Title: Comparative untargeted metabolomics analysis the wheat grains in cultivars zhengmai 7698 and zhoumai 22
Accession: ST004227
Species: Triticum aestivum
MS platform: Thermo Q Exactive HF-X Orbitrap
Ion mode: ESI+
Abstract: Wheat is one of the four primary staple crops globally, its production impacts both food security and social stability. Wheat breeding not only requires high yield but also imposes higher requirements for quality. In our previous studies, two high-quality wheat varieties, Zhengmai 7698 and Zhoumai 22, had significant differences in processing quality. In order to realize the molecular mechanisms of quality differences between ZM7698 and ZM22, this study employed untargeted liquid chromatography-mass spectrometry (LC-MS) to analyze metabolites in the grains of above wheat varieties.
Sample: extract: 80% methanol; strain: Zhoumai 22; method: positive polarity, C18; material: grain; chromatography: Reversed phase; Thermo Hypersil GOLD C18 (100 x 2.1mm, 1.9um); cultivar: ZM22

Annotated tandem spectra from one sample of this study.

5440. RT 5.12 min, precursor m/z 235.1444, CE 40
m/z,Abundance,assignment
56.9654,54,
58.0657,42,C3H8N+
67.0549,104,C5H7+
72.0814,421,C4H10N+
86.0969,608,C5H12N+
88.0759,56,C4H10NO+
89.1076,55,C4H13N2+
91.0543,49,C7H7+
109.1012,65,C8H13+
119.0493,131,C8H7O+
120.0808,53,C8H10N+
130.0656,57,C9H8N+
146.0599,76,C9H8NO+
147.0441,944,C9H7O2+
160.0756,140,C10H10NO+
189.0941,49,
203.9973,45,
218.1175,169,C13H16NO2+
235.1438,1000,C13H19N2O2+ (precursor)
C13H19N2O2+; most likely C13H18N2O2 as [M+H]+. No structure assigned.
Possible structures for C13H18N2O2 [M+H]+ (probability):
- Coumaroyl putrescin, NCCCCNC(=O)C=Cc1ccc(O)cc1: 0.06
- N-(4-aminobutyl)-3-(3-hydroxyphenyl)prop-2-enamide, NCCCCNC(=O)C=Cc1cccc(O)c1: 0.05
- something else: 0.89

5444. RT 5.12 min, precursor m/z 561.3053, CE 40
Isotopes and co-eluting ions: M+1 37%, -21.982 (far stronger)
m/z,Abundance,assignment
70.0657,11,C4H8N+
72.0813,5,C4H10N+
84.0814,7,C5H10N+
85.0287,6,C4H5O2+
98.9758,7,
169.0265,11,C9H6NaO2+
177.0552,7,C10H9O3+
234.9885,7,
285.1218,26,C14H18N2NaO3+
300.9461,7,
300.9847,7,
373.2582,23,C19H34N4NaO2+
382.2107,15,C20H29N3NaO3+
397.2207,10,C20H30N4NaO3+
400.0461,8,
415.2684,79,C21H36N4NaO3+
519.2945,60,C28H40N4NaO4+
561.3048,1000,C30H42N4NaO5+ (precursor)
C30H42N4NaO5+; most likely C30H42N4O5 as [M+Na]+. No structure assigned. This ion alone may not settle the call.

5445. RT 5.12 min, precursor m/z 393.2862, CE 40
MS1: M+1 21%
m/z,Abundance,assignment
58.0658,53,C3H8N+
70.0656,56,C4H8N+
72.0815,63,C4H10N+
84.0814,285,C5H10N+
98.0969,80,C6H12N+
100.0761,91,C5H10NO+
112.1124,781,C7H14N+
116.0710,44,C5H10NO2+
129.1388,669,C7H17N2+
136.0756,63,C8H10NO+
144.0121,61,
151.0754,54,C9H11O2+
155.1180,185,C8H15N2O+
163.0754,122,C10H11O2+
169.1342,84,C9H17N2O+
191.0704,1000,C11H11O3+
192.0740,57,
248.1282,402,C14H18NO3+
319.2017,320,C18H27N2O3+
393.2857,970,C21H37N4O3+ (precursor)
C21H37N4O3+; most likely C21H36N4O3 as [M+H]+. No structure assigned.
Possible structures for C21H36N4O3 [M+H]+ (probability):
- COc1ccc(C=CC(=O)NCCCNCCCCNCCCN)cc1OC (in silico): 0.15
- something else: 0.85

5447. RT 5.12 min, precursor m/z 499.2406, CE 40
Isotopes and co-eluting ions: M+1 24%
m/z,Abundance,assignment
91.0547,56,C7H7+
114.1029,104,C5H12N3+
119.0493,92,C8H7O+
145.0289,65,C9H5O2+
147.0440,159,C9H7O2+
160.0157,42,
175.0391,455,C10H7O3+
177.0549,68,C10H9O3+
179.0708,50,C10H11O3+
192.0412,40,C8H6N3O3+
207.0655,869,C11H11O4+
278.1389,39,C15H20NO4+
300.9547,38,
320.1600,37,C16H22N3O4+
337.1859,63,C15H29O8+
481.0961,35,
499.2389,1000,C22H35N4O9+ (precursor)
C22H35N4O9+; most likely C22H34N4O9 as [M+H]+. No structure assigned.

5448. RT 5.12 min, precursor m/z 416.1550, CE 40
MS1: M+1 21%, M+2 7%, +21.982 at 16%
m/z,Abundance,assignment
69.0340,168,C4H5O+
70.0655,122,C4H8N+
72.0815,63,C4H10N+
81.0341,162,C5H5O+
84.0813,55,C5H10N+
85.0289,474,C4H5O2+
86.0966,61,C5H12N+
97.0287,215,C5H5O2+
98.9753,68,
99.0444,275,C5H7O2+
103.0394,368,C4H7O3+
106.0654,86,C7H8N+
109.0288,222,C6H5O2+
109.0524,71,
110.0604,1000,C6H8NO+
122.0602,62,C7H8NO+
127.0391,667,C6H7O3+
134.0603,223,C8H8NO+
145.0495,305,C6H9O4+
146.0601,59,C9H8NO+
151.0392,75,C8H7O3+
152.0707,254,C8H10NO2+
163.0609,66,C6H11O5+
172.0763,160,C11H10NO+
176.0708,87,C10H10NO2+
187.0609,63,C8H11O5+
200.0708,502,C12H10NO2+
215.2475,295,
218.0820,120,C12H12NO3+
254.1037,77,C12H16NO5+
271.0816,77,C12H15O7+
300.9461,54,
300.9855,62,
380.1335,128,C18H22NO8+
398.1452,186,C18H24NO9+
416.1563,569,C18H26NO10+ (precursor)
Composition C18H26NO10+; not identified further. Class: Saccharolipids.

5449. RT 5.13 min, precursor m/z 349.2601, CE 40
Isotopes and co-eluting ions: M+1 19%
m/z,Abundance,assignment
58.0657,42,C3H8N+
70.0656,43,C4H8N+
72.0815,56,C4H10N+
84.0813,197,C5H10N+
112.1124,564,C7H14N+
119.0495,104,C8H7O+
129.1388,335,C7H17N2+
147.0441,728,C9H7O2+
148.0473,31,
204.1022,242,C12H14NO2+
214.9160,109,
275.1752,111,C16H23N2O2+
300.9623,33,
349.2598,1000,C19H33N4O2+ (precursor)
C19H33N4O2+; most likely C19H32N4O2 as [M+H]+. No structure assigned.
Possible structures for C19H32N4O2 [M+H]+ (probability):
- NCCCNCCCCNCCCNC(=O)C=Cc1ccc(O)cc1 (in silico): 0.19
- NCCCNCCCCNCCCNC(=O)C=Cc1cccc(O)c1: 0.13
- something else: 0.68

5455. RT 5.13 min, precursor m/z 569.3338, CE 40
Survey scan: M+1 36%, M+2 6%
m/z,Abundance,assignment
84.0815,72,C5H10N+
98.0971,44,C6H12N+
112.1124,252,C7H14N+
117.0338,97,C8H5O+
129.1388,213,C7H17N2+
145.0285,410,C9H5O2+
149.0597,42,C9H9O2+
151.0754,71,C9H11O2+
155.1180,70,C8H15N2O+
163.0757,82,C10H11O2+
177.0549,543,C10H9O3+
191.0704,546,C11H11O3+
216.9008,37,
234.1130,78,C13H16NO3+
247.1441,65,C14H19N2O2+
248.1284,210,C14H18NO3+
305.1863,27,C17H25N2O3+
319.2019,91,C18H27N2O3+
390.2374,39,
393.2861,28,C21H37N4O3+
405.2506,30,C21H33N4O4+
569.3335,1000,C31H45N4O6+ (precursor)
C31H45N4O6+; most likely C31H44N4O6 as [M+H]+. No structure assigned. Class: Cinnamic acids and derivatives.
Possible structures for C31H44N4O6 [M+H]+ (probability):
- COc1cc(C=CC(=O)N(CCCN)CCCCNCCCNC(=O)C=Cc2ccc(OC)c(OC)c2)ccc1O (in silico): 0.06
- COc1cc(C=CC(=O)N(CCCN)CCCCN(CCCN)C(=O)C=Cc2ccc(OC)c(OC)c2)ccc1O (in silico): 0.05
- something else: 0.89

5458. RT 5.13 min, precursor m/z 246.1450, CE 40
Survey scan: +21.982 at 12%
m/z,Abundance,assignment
69.0705,516,C5H9+
70.0294,123,C3H4NO+
70.0658,143,C4H8N+
72.0814,216,C4H10N+
84.0448,120,C4H6NO+
84.9601,112,
85.0403,114,C3H5N2O+
86.0969,770,C5H12N+
87.0558,617,C3H7N2O+
88.0397,111,C3H6NO2+
98.0241,207,C4H4NO2+
98.9760,259,
100.0760,205,C5H10NO+
110.0240,532,C5H4NO2+
113.1077,338,C6H13N2+
116.0709,112,C5H10NO2+
116.9863,110,
118.0866,149,C5H12NO2+
124.0399,104,C6H6NO2+
132.1019,479,C6H14NO2+
141.1019,1000,C7H13N2O+
158.0598,261,
166.0865,977,C9H12NO2+
183.1134,119,C9H15N2O2+
183.9130,189,
187.1079,656,C8H15N2O3+
200.1402,347,C9H18N3O2+
201.1225,237,
201.9226,90,
211.1089,97,C10H15N2O3+
212.0919,924,
217.1631,318,
217.9543,87,
228.1354,109,C10H18N3O3+
229.1183,875,C10H17N2O4+
246.1443,319,C10H20N3O4+ (precursor)
C10H20N3O4+; most likely C10H19N3O4 as [M+H]+. No structure assigned. Class: Carboxylic acids and derivatives.
Possible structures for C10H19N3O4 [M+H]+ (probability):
- Asparaginyl-Isoleucine, CCC(C)C(NC(=O)C(N)CC(N)=O)C(=O)O: 0.18
- Asn-Leu, CC(C)CC(NC(=O)C(N)CC(N)=O)C(=O)O: 0.04
- something else: 0.78

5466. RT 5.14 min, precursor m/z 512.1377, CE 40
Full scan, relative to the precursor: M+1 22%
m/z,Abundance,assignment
56.9018,24,
56.9054,18,
70.0655,9,C4H8N+
106.0290,17,C6H4NO+
109.0285,9,C6H5O2+
124.0393,28,C6H6NO2+
170.0212,27,C8H5NNaO2+
185.0428,8,C6H10NaO5+
188.0319,13,C8H7NNaO3+
203.0529,17,C6H12NaO6+
259.0793,19,C9H16NaO7+
268.0811,16,
300.9431,8,
347.0947,165,C12H20NaO10+
350.0844,15,C14H17NNaO8+
365.1050,45,C12H22NaO11+
512.1372,1000,C20H27NNaO13+ (precursor)
C20H27NNaO13+; most likely C20H27NO13 as [M+Na]+. No structure assigned.

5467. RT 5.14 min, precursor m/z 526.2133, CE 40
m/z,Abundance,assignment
84.0813,81,
85.0290,66,C4H5O2+
112.1124,229,
113.1159,64,
119.0494,81,C8H7O+
125.0599,108,C7H9O2+
129.1388,180,
130.1424,49,
145.0286,91,C9H5O2+
147.0441,420,C9H7O2+
148.0475,184,
153.0547,327,C8H9O3+
154.0626,109,C8H10O3+•
155.1181,86,
170.0575,65,
177.0548,213,C10H9O3+
178.0584,94,
185.0810,1000,C9H13O4+
204.1025,52,C12H14NO2+
234.1119,99,
235.1157,101,
306.1890,46,
Composition C21H36NO14+; not identified further.

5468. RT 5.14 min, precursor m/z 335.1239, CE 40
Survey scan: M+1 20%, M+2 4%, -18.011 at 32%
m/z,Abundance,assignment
70.0658,276,C4H8N+
112.0872,138,
136.0759,109,C8H10NO+
173.0246,293,
184.0759,71,C12H10NO+
185.0421,151,
186.0935,73,
198.0919,150,C13H12NO+
200.0707,66,C12H10NO2+
201.1030,90,C12H13N2O+
214.0863,67,C13H12NO2+
214.2102,207,
215.1179,190,C13H15N2O+
216.1020,60,C13H14NO2+
226.0872,104,C14H12NO2+
227.0807,95,
229.0972,194,C13H13N2O2+
234.9898,113,
241.0972,64,C14H13N2O2+
242.1050,63,
243.1128,436,C14H15N2O2+
244.0966,109,C14H14NO3+
245.0918,135,C13H13N2O3+
257.0929,125,C14H13N2O3+
271.1080,1000,C15H15N2O3+
272.0901,70,
287.1030,141,C15H15N2O4+
289.1187,444,C15H17N2O4+
290.0999,141,
299.1027,312,C16H15N2O4+
300.0870,69,C16H14NO5+
305.1132,122,C15H17N2O5+
306.0956,118,
317.1134,599,C16H17N2O5+
318.1133,70,
335.1227,632,C16H19N2O6+ (precursor)
Tentative composition C16H19N2O6+.

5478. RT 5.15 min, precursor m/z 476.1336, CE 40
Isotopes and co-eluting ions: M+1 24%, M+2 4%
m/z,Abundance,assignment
55.0186,95,C3H3O+
70.0658,51,C4H8N+
74.0065,75,C2H4NS+
76.0221,46,C2H6NS+
84.0450,220,C4H6NO+
85.0401,61,C3H5N2O+
112.0396,138,C5H6NO2+
113.0057,62,C5H5OS+
127.0390,125,C6H7O3+
129.0659,44,C5H9N2O2+
130.0499,1000,C5H8NO3+
131.0448,75,C4H7N2O3+
139.0390,69,C7H7O3+
155.0166,100,C7H7O2S+
155.0341,158,C7H7O4+
168.9954,216,C7H5O3S+
169.0496,49,C8H9O4+
170.0573,214,C6H8N3O3+
171.0652,98,C8H11O4+
173.0268,53,C7H9O3S+
177.0330,264,
179.0489,47,
185.0381,48,C7H9N2O2S+
201.0217,946,C8H9O4S+
217.1676,51,
227.0374,48,C10H11O4S+
231.0436,111,C8H11N2O4S+
244.0641,168,C10H14NO4S+
347.0908,509,C13H19N2O7S+
401.1004,229,
476.1279,49,
C18H26N3O10S+; most likely C18H25N3O10S as [M+H]+. No structure assigned. Class: Carboxylic acids and derivatives.

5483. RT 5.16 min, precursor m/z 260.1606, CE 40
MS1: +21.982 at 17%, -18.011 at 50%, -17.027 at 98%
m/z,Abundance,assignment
56.0501,50,C3H6N+
70.0658,75,C4H8N+
72.0814,42,C4H10N+
74.0243,255,C2H4NO2+
83.0610,449,C4H7N2+
84.0450,970,C4H6NO+
84.0815,50,C5H10N+
85.0290,183,C4H5O2+
86.0970,894,C5H12N+
87.0319,64,
88.0402,47,C3H6NO2+
98.0969,547,C6H12N+
98.9757,45,
101.0715,136,C4H9N2O+
102.0554,77,C4H8NO2+
114.0914,96,C6H12NO+
129.0661,105,C5H9N2O2+
130.0867,170,C6H12NO2+
132.1020,499,C6H14NO2+
141.0659,72,C6H9N2O2+
145.0737,68,
168.9259,60,
186.9373,43,
196.1453,118,C10H18N3O+
197.1289,542,C10H17N2O2+
214.1440,152,
216.7491,209,
216.7750,42,
224.0918,47,
225.1242,86,C11H17N2O3+
242.1062,44,
242.1503,1000,C11H20N3O3+
243.1339,900,C11H19N2O4+
C11H22N3O4+; most likely C11H21N3O4 as [M+H]+. No structure assigned.
Possible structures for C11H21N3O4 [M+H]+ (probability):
- Gln-Ile, CCC(C)C(NC(=O)C(N)CCC(N)=O)C(=O)O: 0.10
- Gln-Leu, CC(C)CC(NC(=O)C(N)CCC(N)=O)C(=O)O: 0.06
- something else: 0.84

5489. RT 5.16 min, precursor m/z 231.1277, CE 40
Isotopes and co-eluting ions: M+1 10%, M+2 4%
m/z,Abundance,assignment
72.0814,80,C4H10N+
73.0112,46,C3H5S+
86.0969,296,C5H12N+
101.0059,828,C4H5OS+
114.1028,333,C5H12N3+
115.0869,120,C5H11N2O+
171.0950,133,C8H15N2S+
172.0791,270,C8H14NOS+
214.1009,195,C9H16N3OS+
231.1275,1000,C9H19N4OS+ (precursor)
C9H19N4OS+; most likely C9H18N4OS as [M+H]+. No structure assigned.
Possible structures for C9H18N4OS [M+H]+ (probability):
- CSC=CC(=O)NCCCCNC(=N)N (in silico): 0.16
- CSC=CC(=O)NC(=N)NCCCCN (in silico): 0.04
- something else: 0.80

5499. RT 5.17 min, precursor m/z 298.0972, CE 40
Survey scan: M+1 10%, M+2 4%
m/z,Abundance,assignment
136.0616,1000,C5H6N5+ protonated adenine
298.0969,93,C11H16N5O3S+ (precursor)
[M+H]+ of 5'-methylthioadenosine (C11H15N5O3S); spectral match. CSCC1OC(n2cnc3c(N)ncnc32)C(O)C1O. Class: 5-deoxyribonucleosides.

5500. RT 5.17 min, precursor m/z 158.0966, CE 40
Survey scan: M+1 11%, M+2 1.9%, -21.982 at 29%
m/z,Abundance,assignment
112.0760,7,
130.0654,24,C9H8N+
143.0730,11,C10H9N+•
158.0962,1000,C11H12N+ (precursor)
Composition C11H12N+; not identified further.
Possible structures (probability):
- 1-ethylquinolin-1-ium, CC[n+]1cccc2ccccc21 as [M]+: 0.30
- 3-methyl-1a,7a-dihydro-1H-cyclopropa[b]quinoline, Cc1cccc2c1=NC1CC1C=2 as [M+H]+: 0.04
- something else: 0.66

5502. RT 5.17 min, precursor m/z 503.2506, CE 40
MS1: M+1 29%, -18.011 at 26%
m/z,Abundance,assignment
72.0815,63,C4H10N+
114.1030,68,C5H12N3+
117.0338,178,C8H5O+
131.1291,47,C5H15N4+
137.0599,55,C8H9O2+
145.0285,656,C9H5O2+
147.0446,42,C9H7O2+
149.0601,70,C9H9O2+
177.0548,985,C10H9O3+
503.2497,1000,C25H35N4O7+ (precursor)
Composition C25H35N4O7+; not identified further.

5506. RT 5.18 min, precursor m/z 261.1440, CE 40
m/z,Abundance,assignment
70.0657,53,C4H8N+
84.0450,828,C4H6NO+
84.0814,54,C5H10N+
86.0970,829,C5H12N+
98.0969,691,C6H12N+
102.0554,175,C4H8NO2+
114.0917,107,C6H12NO+
123.0805,95,C8H11O+
129.0665,58,C5H9N2O2+
132.1020,522,C6H14NO2+
144.0808,52,C10H10N+
159.0924,55,C10H11N2+
197.1288,631,C10H17N2O2+
199.1131,75,
216.1244,63,C10H18NO4+
225.1235,89,C11H17N2O3+
243.1337,1000,C11H19N2O4+
245.0928,66,
C11H21N2O5+; most likely C11H20N2O5 as [M+H]+. No structure assigned. Class: Carboxylic acids and derivatives.
Possible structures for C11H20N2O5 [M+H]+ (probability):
- glutamylisoleucine, CCC(C)C(NC(=O)C(N)CCC(=O)O)C(=O)O: 0.43
- Glu-Leu, CC(C)CC(NC(=O)C(N)CCC(=O)O)C(=O)O: 0.03
- gamma-Glu-Ile, CCC(C)C(NC(=O)CCC(N)C(=O)O)C(=O)O: 0.03
- something else: 0.51
